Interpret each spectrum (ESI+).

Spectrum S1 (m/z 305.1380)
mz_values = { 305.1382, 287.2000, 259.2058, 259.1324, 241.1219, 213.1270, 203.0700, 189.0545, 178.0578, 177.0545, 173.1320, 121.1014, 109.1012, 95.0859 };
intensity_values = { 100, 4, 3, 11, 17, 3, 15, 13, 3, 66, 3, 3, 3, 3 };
assignment = ["C17H21O5+ (precursor)", "", "", "C16H19O3+ (CH2O2 lost)", "C16H17O2+ (CH2O2 + H2O lost)", "C15H17O+ (C2H4O4 lost)", "C12H11O3+ (C5H10O2 lost)", "C11H9O3+ (C6H12O2 lost)", "", "C10H9O3+ (C7H12O2 lost)", "C13H17+ (C4H4O5 lost)", "C9H13+ (C8H8O5 lost)", "", "C7H11+"]
What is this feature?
C17H21O5+; most likely C17H20O5 as [M+H]+. No structure assigned. Estimated probability 0.90. Retention 4.5 min.
Chance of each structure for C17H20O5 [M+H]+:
  CC1(C(=O)O)CCCC2(C)c3ccc(O)c(O)c3C(=O)CC12 (in silico): 7%
  CC1(C(=O)O)CCCC2(C)c3cc(O)c(O)cc3C(=O)CC12 (in silico): 5%
  other: 88%

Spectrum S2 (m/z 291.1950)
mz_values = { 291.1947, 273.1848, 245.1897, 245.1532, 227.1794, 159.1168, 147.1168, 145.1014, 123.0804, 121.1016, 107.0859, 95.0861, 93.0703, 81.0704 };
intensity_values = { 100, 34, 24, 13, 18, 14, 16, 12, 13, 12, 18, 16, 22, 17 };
assignment = ["C18H27O3+ (precursor)", "C18H25O2+ (H2O lost)", "C17H25O+ (CH2O2 lost)", "", "C17H23+ (CH2O2 + H2O lost)", "C12H15+ (C6H12O3 lost)", "C11H15+ (C7H12O3 lost)", "C11H13+ (C7H14O3 lost)", "C8H11O+ (C10H16O2 lost)", "C9H13+ (C9H14O3 lost)", "C8H11+ (C10H16O3 lost)", "C7H11+ (C11H16O3 lost)", "C7H9+ (C11H18O3 lost)", "C6H9+"]
Best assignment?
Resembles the [M+H-2H2O]+ spectrum of FA 18:2;O3 (m/z 293.2111); the precursor differs by -H2. Ion formula C18H27O3+. The formula is firmer than the structure. Retention 4.5 min.

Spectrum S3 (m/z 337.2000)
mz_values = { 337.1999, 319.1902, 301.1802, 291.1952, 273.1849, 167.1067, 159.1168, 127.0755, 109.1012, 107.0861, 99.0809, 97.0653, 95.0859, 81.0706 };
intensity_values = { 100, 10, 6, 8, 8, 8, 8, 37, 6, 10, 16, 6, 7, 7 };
assignment = ["C19H29O5+ (precursor)", "C19H27O4+ (H2O lost)", "C19H25O3+ (2 H2O lost)", "C18H27O3+ (CH2O2 lost)", "C18H25O2+ (CH2O2 + H2O lost)", "C10H15O2+ (C9H14O3 lost)", "C12H15+ (C7H14O5 lost)", "C7H11O2+", "C8H13+", "C8H11+", "C6H11O+", "C6H9O+", "C7H11+", "C6H9+"]
What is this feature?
Composition C19H29O5+; not identified further. Estimated probability 0.94. Retention 4.5 min.

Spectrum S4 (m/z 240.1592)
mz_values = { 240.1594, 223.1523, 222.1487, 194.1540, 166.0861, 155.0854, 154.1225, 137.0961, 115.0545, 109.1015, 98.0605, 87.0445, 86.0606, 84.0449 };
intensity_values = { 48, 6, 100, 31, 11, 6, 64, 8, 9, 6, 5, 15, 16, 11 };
assignment = ["C13H22NO3+ (precursor)", "", "C13H20NO2+ (H2O lost)", "C12H20NO+ (CH2O2 lost)", "C9H12NO2+ (C4H10O lost)", "C12H11+ (CH11NO3 lost)", "C9H16NO+ (C4H6O2 lost)", "C9H13O+ (C4H9NO2 lost)", "C9H7+ (C4H15NO3 lost)", "C8H13+ (C5H9NO3 lost)", "C5H8NO+ (C8H14O2 lost)", "C4H7O2+ (C9H15NO lost)", "C4H8NO+ (C9H14O2 lost)", "C4H6NO+ (C9H16O2 lost)"]
Annotation?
C13H22NO3+; most likely C13H21NO3 as [M+H]+. No structure assigned. Estimated probability 0.78. Retention 4.5 min.

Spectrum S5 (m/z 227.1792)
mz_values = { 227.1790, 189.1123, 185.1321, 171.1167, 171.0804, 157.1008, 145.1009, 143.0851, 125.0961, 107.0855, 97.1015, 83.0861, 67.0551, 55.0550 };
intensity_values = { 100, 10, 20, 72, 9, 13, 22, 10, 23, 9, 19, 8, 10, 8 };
assignment = ["C17H23+ (precursor)", "", "C14H17+ (C3H6 lost)", "C13H15+ (C4H8 lost)", "", "C12H13+ (C5H10 lost)", "C11H13+ (C6H10 lost)", "C11H11+ (C6H12 lost)", "", "C8H11+ (C9H12 lost)", "C7H13+ (C10H10 lost)", "C6H11+ (C11H12 lost)", "C5H7+ (C12H16 lost)", "C4H7+ (C13H16 lost)"]
Which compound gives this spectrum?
Composition C17H23+; not identified further. Estimated probability 1.00. Retention 4.5 min.

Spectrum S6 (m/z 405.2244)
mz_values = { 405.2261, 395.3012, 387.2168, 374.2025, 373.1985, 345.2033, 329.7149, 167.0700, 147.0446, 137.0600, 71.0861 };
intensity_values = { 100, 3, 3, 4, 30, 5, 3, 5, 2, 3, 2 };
assignment = ["C21H34NaO6+ (precursor)", "", "", "", "C20H30NaO5+ (CH4O lost)", "C19H30NaO4+ (C2H4O2 lost)", "", "C9H11O3+", "C9H7O2+", "C8H9O2+", "C5H11+"]
Best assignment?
C21H34NaO6+; most likely C21H34O6 as [M+Na]+. No structure assigned. Estimated probability 0.95. Retention 4.5 min.

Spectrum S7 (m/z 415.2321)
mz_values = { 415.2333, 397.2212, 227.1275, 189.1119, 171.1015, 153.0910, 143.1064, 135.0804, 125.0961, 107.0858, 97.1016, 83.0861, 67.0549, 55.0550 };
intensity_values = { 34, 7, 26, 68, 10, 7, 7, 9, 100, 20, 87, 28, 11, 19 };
assignment = ["C21H35O8+ (precursor)", "", "C12H19O4+ (C9H16O4 lost)", "C9H17O4+", "C9H15O3+", "C9H13O2+", "C8H15O2+", "C9H11O+", "C8H13O+", "C8H11+", "C7H13+", "C6H11+", "C5H7+", "C4H7+"]
Identity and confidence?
Composition C21H35O8+; not identified further. Estimated probability 0.94. Retention 4.6 min.

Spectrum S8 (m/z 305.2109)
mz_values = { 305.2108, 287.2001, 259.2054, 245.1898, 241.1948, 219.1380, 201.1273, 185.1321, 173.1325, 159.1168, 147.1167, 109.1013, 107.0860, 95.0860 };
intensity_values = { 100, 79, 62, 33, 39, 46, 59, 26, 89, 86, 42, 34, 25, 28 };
assignment = ["C19H29O3+ (precursor)", "C19H27O2+ (H2O lost)", "C18H27O+ (CH2O2 lost)", "C17H25O+ (C2H4O2 lost)", "C18H25+ (CH2O2 + H2O lost)", "C14H19O2+ (C5H10O lost)", "C14H17O+ (C5H12O2 lost)", "C14H17+ (C5H12O3 lost)", "C13H17+ (C6H12O3 lost)", "C12H15+ (C7H14O3 lost)", "C11H15+ (C8H14O3 lost)", "C8H13+ (C11H16O3 lost)", "C8H11+ (C11H18O3 lost)", "C7H11+"]
What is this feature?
C19H29O3+; most likely C19H28O3 as [M+H]+. No structure assigned. Estimated probability 0.85. Retention 4.6 min.

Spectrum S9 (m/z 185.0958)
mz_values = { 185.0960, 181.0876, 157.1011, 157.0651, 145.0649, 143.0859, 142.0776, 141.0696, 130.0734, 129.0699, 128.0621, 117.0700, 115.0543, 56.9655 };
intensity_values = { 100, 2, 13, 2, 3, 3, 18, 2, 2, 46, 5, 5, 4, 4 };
assignment = ["C13H13O+ (precursor)", "", "C12H13+ (CO lost)", "", "C10H9O+ (C3H4 lost)", "C11H11+ (C2H2O lost)", "C11H10+•", "C11H9+ (C2H4O lost)", "", "C10H9+ (C3H4O lost)", "C10H8+•", "C9H9+ (C4H4O lost)", "C9H7+ (C4H6O lost)", ""]
Annotation?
Composition C13H13O+; not identified further. Estimated probability 1.00. Retention 4.6 min.

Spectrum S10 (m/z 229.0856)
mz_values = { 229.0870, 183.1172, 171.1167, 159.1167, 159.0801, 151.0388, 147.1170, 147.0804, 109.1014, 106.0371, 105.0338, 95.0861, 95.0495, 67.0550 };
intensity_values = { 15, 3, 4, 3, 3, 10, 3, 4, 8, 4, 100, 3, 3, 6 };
assignment = ["C14H13O3+ (precursor)", "", "", "", "", "C8H7O3+ (C6H6 lost)", "", "C10H11O+ (C4H2O2 lost)", "", "", "C7H5O+ (C7H8O2 lost)", "", "", "C5H7+ (C9H6O3 lost)"]
What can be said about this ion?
C14H13O3+; most likely C14H12O3 as [M+H]+. No structure assigned. Estimated probability 0.98. Retention 4.7 min.

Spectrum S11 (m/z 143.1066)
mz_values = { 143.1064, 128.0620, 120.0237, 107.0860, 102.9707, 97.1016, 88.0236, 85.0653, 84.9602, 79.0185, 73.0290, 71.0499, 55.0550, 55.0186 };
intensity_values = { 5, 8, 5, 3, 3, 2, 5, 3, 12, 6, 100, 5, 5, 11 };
assignment = ["C8H15O2+ (precursor)", "", "", "", "", "", "", "", "", "", "C3H5O2+ (C5H10 lost)", "C4H7O+ (C4H8O lost)", "C4H7+ (C4H8O2 lost)", "C3H3O+ (C5H12O lost)"]
Annotation?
Composition C8H15O2+; not identified further. Estimated probability 1.00. Retention 4.7 min.

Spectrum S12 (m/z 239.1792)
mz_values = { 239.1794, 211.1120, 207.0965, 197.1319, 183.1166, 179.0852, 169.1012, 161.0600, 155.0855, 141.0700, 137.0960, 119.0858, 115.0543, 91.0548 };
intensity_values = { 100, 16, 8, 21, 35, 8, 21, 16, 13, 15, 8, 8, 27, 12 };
assignment = ["C18H23+ (precursor)", "", "", "C15H17+ (C3H6 lost)", "C14H15+ (C4H8 lost)", "", "C13H13+ (C5H10 lost)", "", "C12H11+ (C6H12 lost)", "C11H9+ (C7H14 lost)", "", "C9H11+ (C9H12 lost)", "C9H7+ (C9H16 lost)", "C7H7+ (C11H16 lost)"]
What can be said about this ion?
Composition C18H23+; not identified further. Possibly formed in the source. Estimated probability 0.98. Retention 4.8 min.

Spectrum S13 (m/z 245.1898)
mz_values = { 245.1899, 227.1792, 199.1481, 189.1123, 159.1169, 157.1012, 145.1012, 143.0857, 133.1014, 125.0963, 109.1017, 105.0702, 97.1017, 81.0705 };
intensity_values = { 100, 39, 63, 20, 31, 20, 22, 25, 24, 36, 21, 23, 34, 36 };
assignment = ["C17H25O+ (precursor)", "C17H23+ (H2O lost)", "C15H19+ (C2H6O lost)", "", "C12H15+ (C5H10O lost)", "C12H13+ (C5H12O lost)", "C11H13+ (C6H12O lost)", "C11H11+ (C6H14O lost)", "C10H13+ (C7H12O lost)", "C8H13O+ (C9H12 lost)", "C8H13+ (C9H12O lost)", "C8H9+ (C9H16O lost)", "C7H13+ (C10H12O lost)", "C6H9+ (C11H16O lost)"]
What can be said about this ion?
Composition C17H25O+; not identified further. Estimated probability 1.00. Retention 5.0 min.

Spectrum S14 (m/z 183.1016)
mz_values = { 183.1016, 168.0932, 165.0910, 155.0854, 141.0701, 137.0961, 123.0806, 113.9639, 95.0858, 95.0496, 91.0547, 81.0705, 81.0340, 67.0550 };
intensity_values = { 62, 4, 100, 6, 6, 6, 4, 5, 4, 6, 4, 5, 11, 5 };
assignment = ["C10H15O3+ (precursor)", "", "C10H13O2+ (H2O lost)", "", "", "C9H13O+ (CH2O2 lost)", "C8H11O+ (C2H4O2 lost)", "", "", "C6H7O+ (C4H8O2 lost)", "C7H7+ (C3H8O3 lost)", "C6H9+ (C4H6O3 lost)", "C5H5O+ (C5H10O2 lost)", "C5H7+ (C5H8O3 lost)"]
What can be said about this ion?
C10H15O3+; most likely C10H14O3 as [M+H]+. No structure assigned. Estimated probability 0.94. Retention 5.0 min.

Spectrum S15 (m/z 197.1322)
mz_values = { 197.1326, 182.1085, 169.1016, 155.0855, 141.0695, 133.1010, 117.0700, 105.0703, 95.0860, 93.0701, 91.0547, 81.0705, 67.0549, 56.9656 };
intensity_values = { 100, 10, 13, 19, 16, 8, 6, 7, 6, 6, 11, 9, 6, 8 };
assignment = ["C15H17+ (precursor)", "C14H14+•", "C13H13+ (C2H4 lost)", "C12H11+ (C3H6 lost)", "C11H9+ (C4H8 lost)", "C10H13+ (C5H4 lost)", "C9H9+ (C6H8 lost)", "C8H9+ (C7H8 lost)", "C7H11+ (C8H6 lost)", "C7H9+ (C8H8 lost)", "C7H7+ (C8H10 lost)", "C6H9+ (C9H8 lost)", "C5H7+ (C10H10 lost)", ""]
Which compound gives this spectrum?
Composition C15H17+; not identified further. Estimated probability 0.99. Retention 5.0 min.

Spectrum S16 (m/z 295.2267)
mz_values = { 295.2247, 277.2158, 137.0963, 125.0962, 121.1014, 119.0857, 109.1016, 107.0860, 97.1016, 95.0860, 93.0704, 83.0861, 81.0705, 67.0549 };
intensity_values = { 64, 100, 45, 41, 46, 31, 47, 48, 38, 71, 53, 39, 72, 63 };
assignment = ["C18H31O3+ (precursor)", "C18H29O2+ (H2O lost)", "C9H13O+ (C9H18O2 lost)", "C8H13O+ (C10H18O2 lost)", "C9H13+ (C9H18O3 lost)", "C9H11+ (C9H20O3 lost)", "C8H13+ (C10H18O3 lost)", "C8H11+ (C10H20O3 lost)", "C7H13+ (C11H18O3 lost)", "C7H11+", "C7H9+", "C6H11+", "C6H9+", "C5H7+"]
Annotation?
C18H30O3, [M+H]+: FA 18:3;O or an isomer (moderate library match). Retention 5.0 min.

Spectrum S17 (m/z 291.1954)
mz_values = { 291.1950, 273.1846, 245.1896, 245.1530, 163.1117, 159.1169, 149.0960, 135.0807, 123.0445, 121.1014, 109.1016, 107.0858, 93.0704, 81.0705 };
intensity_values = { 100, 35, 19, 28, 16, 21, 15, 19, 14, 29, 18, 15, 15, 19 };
assignment = ["C18H27O3+ (precursor)", "C18H25O2+ (H2O lost)", "C17H25O+ (CH2O2 lost)", "C16H21O2+ (C2H6O lost)", "C11H15O+ (C7H12O2 lost)", "C12H15+ (C6H12O3 lost)", "C10H13O+ (C8H14O2 lost)", "C9H11O+ (C9H16O2 lost)", "C7H7O2+ (C11H20O lost)", "C9H13+ (C9H14O3 lost)", "C8H13+ (C10H14O3 lost)", "C8H11+ (C10H16O3 lost)", "C7H9+ (C11H18O3 lost)", "C6H9+"]
Identity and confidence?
Composition C18H27O3+; not identified further. Estimated probability 0.99. Retention 5.0 min.

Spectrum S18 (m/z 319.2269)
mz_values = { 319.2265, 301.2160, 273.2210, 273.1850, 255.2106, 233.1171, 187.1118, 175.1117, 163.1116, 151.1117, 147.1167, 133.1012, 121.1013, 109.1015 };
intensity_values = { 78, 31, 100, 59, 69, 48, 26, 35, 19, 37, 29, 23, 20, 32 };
assignment = ["C20H31O3+ (precursor)", "C20H29O2+ (H2O lost)", "C19H29O+ (CH2O2 lost)", "C18H25O2+ (C2H6O lost)", "C19H27+ (CH2O2 + H2O lost)", "C14H17O3+ (C6H14 lost)", "", "C12H15O+ (C8H16O2 lost)", "C11H15O+ (C9H16O2 lost)", "C10H15O+ (C10H16O2 lost)", "C11H15+ (C9H16O3 lost)", "C10H13+ (C10H18O3 lost)", "C9H13+ (C11H18O3 lost)", "C8H13+"]
Identity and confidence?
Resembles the [M+H-H2O]+ spectrum of 7-hydroxy-1,4a-dimethyl-9-oxo-7-propan-2-yl-2,3,4,4b,5,6,10,10a-octahydrophenanthrene-1-carboxylic acid (CC(C)C1(O)C=C2C(=O)CC3C(C)(C(=O)O)CCCC3(C)C2CC1, m/z 317.2111); the precursor differs by +H2. That gives C20H31O3+. The link is tentative. Retention 5.0 min.

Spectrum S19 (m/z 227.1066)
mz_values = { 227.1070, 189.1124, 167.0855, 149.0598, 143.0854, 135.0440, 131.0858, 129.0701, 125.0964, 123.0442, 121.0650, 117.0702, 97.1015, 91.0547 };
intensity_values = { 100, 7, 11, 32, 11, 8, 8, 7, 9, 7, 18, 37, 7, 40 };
assignment = ["C15H15O2+ (precursor)", "", "C13H11+ (C2H4O2 lost)", "C9H9O2+ (C6H6 lost)", "C11H11+ (C4H4O2 lost)", "C8H7O2+ (C7H8 lost)", "C10H11+ (C5H4O2 lost)", "C10H9+ (C5H6O2 lost)", "", "C7H7O2+ (C8H8 lost)", "C8H9O+ (C7H6O lost)", "C9H9+ (C6H6O2 lost)", "", "C7H7+ (C8H8O2 lost)"]
Annotation?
Composition C15H15O2+; not identified further. Estimated probability 1.00. Retention 5.0 min.

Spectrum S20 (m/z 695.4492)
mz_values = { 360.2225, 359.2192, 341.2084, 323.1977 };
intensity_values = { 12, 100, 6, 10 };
assignment = ["", "C20H32NaO4+", "C20H30NaO3+", "C20H28NaO2+"]
Annotation?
Composition C40H64NaO8+; not identified further. Estimated probability 0.97. Retention 5.1 min.

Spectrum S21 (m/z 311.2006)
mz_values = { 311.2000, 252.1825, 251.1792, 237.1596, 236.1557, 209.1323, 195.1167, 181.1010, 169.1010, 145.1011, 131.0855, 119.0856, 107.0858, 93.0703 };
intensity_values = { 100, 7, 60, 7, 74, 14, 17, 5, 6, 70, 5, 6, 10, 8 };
assignment = ["C21H27O2+ (precursor)", "", "C19H23+ (C2H4O2 lost)", "", "C18H20+•", "C16H17+ (C5H10O2 lost)", "C15H15+ (C6H12O2 lost)", "C14H13+ (C7H14O2 lost)", "C13H13+ (C8H14O2 lost)", "C11H13+ (C10H14O2 lost)", "C10H11+ (C11H16O2 lost)", "C9H11+ (C12H16O2 lost)", "C8H11+", "C7H9+"]
Annotation?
Composition C21H27O2+; not identified further. Estimated probability 1.00. Retention 5.1 min.

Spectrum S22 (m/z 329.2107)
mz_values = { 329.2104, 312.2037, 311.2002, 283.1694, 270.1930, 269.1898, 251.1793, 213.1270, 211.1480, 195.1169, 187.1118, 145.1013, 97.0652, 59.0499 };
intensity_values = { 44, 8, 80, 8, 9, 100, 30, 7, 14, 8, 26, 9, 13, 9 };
assignment = ["C21H29O3+ (precursor)", "", "C21H27O2+ (H2O lost)", "", "", "C19H25O+ (C2H4O2 lost)", "C19H23+ (C2H6O3 lost)", "", "C16H19+ (C5H10O3 lost)", "C15H15+ (C6H14O3 lost)", "", "C11H13+ (C10H16O3 lost)", "", "C3H7O+"]
Best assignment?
Level 3: related to the [M+H-H2O]+ ion of 9-hydroxy-7-(2-hydroxypropan-2-yl)-1,4a-dimethyl-2,3,4,9,10,10a-hexahydrophenanthrene-1-carboxylic acid, CC(C)(O)c1ccc2c(c1)C(O)CC1C(C)(C(=O)O)CCCC21C, with +CH2 (+14.0157 Da). That gives C21H29O3+. The scaffold is a hypothesis. Retention 5.1 min.

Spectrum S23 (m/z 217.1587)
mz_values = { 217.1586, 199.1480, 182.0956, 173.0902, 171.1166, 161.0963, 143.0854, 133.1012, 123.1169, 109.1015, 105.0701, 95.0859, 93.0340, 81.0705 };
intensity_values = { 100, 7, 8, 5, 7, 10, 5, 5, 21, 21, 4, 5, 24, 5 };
assignment = ["C15H21O+ (precursor)", "C15H19+ (H2O lost)", "", "", "C13H15+ (C2H6O lost)", "C11H13O+ (C4H8 lost)", "C11H11+ (C4H10O lost)", "C10H13+ (C5H8O lost)", "C9H15+ (C6H6O lost)", "C8H13+ (C7H8O lost)", "C8H9+ (C7H12O lost)", "C7H11+ (C8H10O lost)", "C6H5O+ (C9H16 lost)", "C6H9+ (C9H12O lost)"]
Which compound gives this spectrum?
Composition C15H21O+; not identified further. Estimated probability 1.00. Retention 5.1 min.

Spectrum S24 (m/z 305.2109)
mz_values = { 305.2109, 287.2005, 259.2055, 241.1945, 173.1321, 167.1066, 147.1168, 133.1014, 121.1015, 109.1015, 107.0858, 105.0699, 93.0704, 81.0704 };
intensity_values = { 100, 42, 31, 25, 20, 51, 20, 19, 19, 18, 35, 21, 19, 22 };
assignment = ["C19H29O3+ (precursor)", "C19H27O2+ (H2O lost)", "C18H27O+ (CH2O2 lost)", "C18H25+ (CH2O2 + H2O lost)", "C13H17+ (C6H12O3 lost)", "C10H15O2+ (C9H14O lost)", "C11H15+ (C8H14O3 lost)", "C10H13+ (C9H16O3 lost)", "C9H13+ (C10H16O3 lost)", "C8H13+ (C11H16O3 lost)", "C8H11+ (C11H18O3 lost)", "C8H9+", "C7H9+", "C6H9+"]
What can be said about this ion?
C19H29O3+; most likely C19H28O3 as [M+H]+. No structure assigned. Estimated probability 0.90. Retention 5.2 min.
Chance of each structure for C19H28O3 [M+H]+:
  15-norlabda-8(20),12E-diene-14-carboxaldehyde-19-oic acid, C=C1CCC2C(C)(C(=O)O)CCCC2(C)C1CC=C(C)C=O: 6%
  C=C1OC23CCC4C(C)(C(=O)O)CCCC4(C)C2CCC1C3: 4%
  CC1(O)CC23CCC4C(CCCC4(C)C(=O)O)C2C=CC1C3: 4%
  other: 86%

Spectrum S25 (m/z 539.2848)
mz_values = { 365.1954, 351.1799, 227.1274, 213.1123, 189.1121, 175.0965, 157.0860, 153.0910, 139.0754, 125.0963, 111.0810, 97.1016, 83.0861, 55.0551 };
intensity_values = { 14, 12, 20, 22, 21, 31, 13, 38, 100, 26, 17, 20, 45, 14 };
assignment = ["C20H29O6+ (C8H14O4 lost)", "C19H27O6+ (C9H16O4 lost)", "C12H19O4+", "C11H17O4+", "C9H17O4+", "C8H15O4+", "C8H13O3+", "C9H13O2+", "C8H11O2+", "C8H13O+", "C7H11O+", "C7H13+", "C6H11+", "C4H7+"]
Identity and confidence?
Composition C28H43O10+; not identified further. Estimated probability 0.93. Retention 5.2 min.

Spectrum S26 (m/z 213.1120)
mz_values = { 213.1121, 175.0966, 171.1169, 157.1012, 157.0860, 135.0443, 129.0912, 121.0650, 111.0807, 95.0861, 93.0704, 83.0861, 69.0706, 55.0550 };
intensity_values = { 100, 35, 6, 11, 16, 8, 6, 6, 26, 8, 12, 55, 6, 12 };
assignment = ["C11H17O4+ (precursor)", "C8H15O4+ (C3H2 lost)", "", "", "C8H13O3+ (C3H4O lost)", "C8H7O2+ (C3H10O2 lost)", "C7H13O2+ (C4H4O2 lost)", "C8H9O+ (C3H8O3 lost)", "C7H11O+ (C4H6O3 lost)", "C7H11+ (C4H6O4 lost)", "C7H9+ (C4H8O4 lost)", "C6H11+ (C5H6O4 lost)", "C5H9+ (C6H8O4 lost)", "C4H7+ (C7H10O4 lost)"]
Identity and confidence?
Composition C11H17O4+; not identified further. Estimated probability 0.99. Retention 5.2 min.
Chance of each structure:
  8-oxo-8-prop-2-ynoxyoctanoic acid, C#CCOC(=O)CCCCCCC(=O)O as [M+H]+: 26%
  8-(oxiran-2-ylmethoxy)-8-oxooctanoic acid, O=C(O)CCCCCCC(=O)OCC1CO1 as [M+H-H2O]+: 12%
  other: 62%

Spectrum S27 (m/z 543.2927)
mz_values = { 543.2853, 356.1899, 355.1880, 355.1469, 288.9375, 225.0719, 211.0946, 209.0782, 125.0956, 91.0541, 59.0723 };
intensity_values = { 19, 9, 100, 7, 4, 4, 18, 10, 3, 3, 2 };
assignment = ["", "", "C20H28NaO4+ (C9H16O4 lost)", "", "", "", "C9H16NaO4+", "C9H14NaO4+", "", "", ""]
Which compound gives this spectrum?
C29H44NaO8+; most likely C29H44O8 as [M+Na]+. No structure assigned. Estimated probability 0.98. Retention 5.2 min.

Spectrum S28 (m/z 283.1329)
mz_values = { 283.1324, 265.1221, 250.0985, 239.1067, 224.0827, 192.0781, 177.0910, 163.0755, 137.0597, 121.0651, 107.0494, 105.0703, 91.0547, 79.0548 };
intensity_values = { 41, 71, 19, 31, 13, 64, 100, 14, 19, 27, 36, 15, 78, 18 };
assignment = ["C18H19O3+ (precursor)", "C18H17O2+ (H2O lost)", "C17H14O2+•", "C16H15O2+ (C2H4O lost)", "C15H12O2+•", "C11H12O3+•", "C11H13O2+ (C7H6O lost)", "C10H11O2+ (C8H8O lost)", "C8H9O2+ (C10H10O lost)", "C8H9O+ (C10H10O2 lost)", "C7H7O+ (C11H12O2 lost)", "C8H9+ (C10H10O3 lost)", "C7H7+ (C11H12O3 lost)", "C6H7+"]
What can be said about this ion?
Composition C18H19O3+; not identified further. Estimated probability 0.99. Retention 5.2 min.

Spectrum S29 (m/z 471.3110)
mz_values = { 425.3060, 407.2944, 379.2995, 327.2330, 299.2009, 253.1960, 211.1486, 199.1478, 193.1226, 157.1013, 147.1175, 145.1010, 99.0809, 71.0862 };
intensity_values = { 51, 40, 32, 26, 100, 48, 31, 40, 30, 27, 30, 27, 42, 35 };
assignment = ["C28H41O3+ (CH2O2 lost)", "C28H39O2+ (CH2O2 + H2O lost)", "C27H39O+ (C2H4O4 lost)", "C22H31O2+ (C7H12O3 lost)", "C20H27O2+ (C9H16O3 lost)", "C19H25+", "C16H19+", "C15H19+", "C12H17O2+", "C12H13+", "C11H15+", "C11H13+", "C6H11O+", "C5H11+"]
What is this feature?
Composition C29H43O5+; not identified further. Estimated probability 0.99. Retention 5.4 min.

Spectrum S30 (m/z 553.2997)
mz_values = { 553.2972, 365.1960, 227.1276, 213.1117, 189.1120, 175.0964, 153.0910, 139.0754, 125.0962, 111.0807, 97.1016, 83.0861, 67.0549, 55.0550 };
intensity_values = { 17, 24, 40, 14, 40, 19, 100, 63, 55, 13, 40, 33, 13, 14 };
assignment = ["C29H45O10+ (precursor)", "C20H29O6+ (C9H16O4 lost)", "C12H19O4+", "C11H17O4+", "C9H17O4+", "C8H15O4+", "C9H13O2+", "C8H11O2+", "C8H13O+", "C7H11O+", "C7H13+", "C6H11+", "C5H7+", "C4H7+"]
Best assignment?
Ion formula probably C29H45O10+. This ion alone may not settle the call. Estimated probability 0.67. Retention 5.4 min.

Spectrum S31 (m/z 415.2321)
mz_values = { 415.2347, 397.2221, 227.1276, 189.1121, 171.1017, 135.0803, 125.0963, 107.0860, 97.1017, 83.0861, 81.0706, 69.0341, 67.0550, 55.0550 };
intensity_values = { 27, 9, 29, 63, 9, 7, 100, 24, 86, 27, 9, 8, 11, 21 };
assignment = ["C21H35O8+ (precursor)", "C21H33O7+ (H2O lost)", "C12H19O4+ (C9H16O4 lost)", "C9H17O4+", "C9H15O3+", "C9H11O+", "C8H13O+", "C8H11+", "C7H13+", "C6H11+", "C6H9+", "C4H5O+", "C5H7+", "C4H7+"]
What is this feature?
Composition C21H35O8+; not identified further. Estimated probability 0.94. Retention 5.4 min.

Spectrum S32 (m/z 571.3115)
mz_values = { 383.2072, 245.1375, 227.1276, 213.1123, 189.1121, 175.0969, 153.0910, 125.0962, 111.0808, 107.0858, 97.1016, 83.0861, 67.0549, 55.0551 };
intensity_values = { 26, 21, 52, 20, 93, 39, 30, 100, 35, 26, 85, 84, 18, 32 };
assignment = ["C20H31O7+ (C9H16O4 lost)", "", "C12H19O4+", "C11H17O4+", "C9H17O4+", "C8H15O4+", "C9H13O2+", "C8H13O+", "C7H11O+", "C8H11+", "C7H13+", "C6H11+", "C5H7+", "C4H7+"]
Identity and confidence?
C29H47O11+; most likely C29H46O11 as [M+H]+. No structure assigned. Estimated probability 0.76. Retention 5.4 min.

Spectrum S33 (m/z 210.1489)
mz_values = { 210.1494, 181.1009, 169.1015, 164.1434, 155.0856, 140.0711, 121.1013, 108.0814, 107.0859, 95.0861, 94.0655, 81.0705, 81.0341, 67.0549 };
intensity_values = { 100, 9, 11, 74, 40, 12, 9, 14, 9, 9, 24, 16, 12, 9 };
assignment = ["C12H20NO2+ (precursor)", "", "", "C11H18N+ (CH2O2 lost)", "", "C7H10NO2+ (C5H10 lost)", "C9H13+ (C3H7NO2 lost)", "C7H10N+ (C5H10O2 lost)", "C8H11+ (C4H9NO2 lost)", "C7H11+ (C5H9NO2 lost)", "C6H8N+ (C6H12O2 lost)", "C6H9+ (C6H11NO2 lost)", "C5H5O+ (C7H15NO lost)", "C5H7+ (C7H13NO2 lost)"]
Which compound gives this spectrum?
C12H20NO2+; most likely C12H19NO2 as [M+H]+. No structure assigned. Estimated probability 0.99. Retention 5.4 min.

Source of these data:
Acquired on: Q Exactive
Method: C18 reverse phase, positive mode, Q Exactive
Run type: blank
Dataset: ONR Primary - Stool and Plasma
Accession: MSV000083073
